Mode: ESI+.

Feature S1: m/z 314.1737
1. m=74.0598 h=2 (C3H8NO+)
2. m=138.0546 h=3 (C7H8NO2+)
3. m=159.1163 h=2 (C12H15+)
4. m=171.0799 h=5 (C12H11O+)
5. m=171.1162 h=4 (C13H15+)
6. m=213.1267 h=6 (C15H17O+)
7. m=214.1581 h=2 (C15H20N+)
8. m=225.1632 h=3 (C17H21+ (C2H3NO3 lost))
9. m=227.1424 h=12 (C16H19O+ (C3H5NO2 lost))
10. m=239.1059 h=5 (C16H15O2+ (C3H9NO lost))
11. m=240.1739 h=2 (C17H22N+ (C2H2O3 lost))
12. m=242.1530 h=3 (C16H20NO+ (C3H4O2 lost))
13. m=257.1164 h=7 (C16H17O3+ (C3H7N lost))
14. m=268.1688 h=5 (C18H22NO+ (CH2O2 lost))
15. m=269.1527 h=4 (C18H21O2+ (CH3NO lost))
16. m=270.1480 h=25 (C17H20NO2+ (C2H4O lost))
17. m=296.1635 h=11 (C19H22NO2+ (H2O lost))
18. m=314.1740 h=100 (C19H24NO3+ precursor)
Best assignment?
The ion is C19H24NO3+. Eluted at 7.3 min.

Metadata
Species: Alternaria
Acquired on: Q Exactive
Study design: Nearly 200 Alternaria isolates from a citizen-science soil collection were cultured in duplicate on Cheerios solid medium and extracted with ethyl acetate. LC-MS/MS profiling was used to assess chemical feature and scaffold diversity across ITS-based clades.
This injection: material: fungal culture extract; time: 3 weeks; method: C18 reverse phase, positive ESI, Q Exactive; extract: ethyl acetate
Title: Chemical and Genetic Fungal Diversity
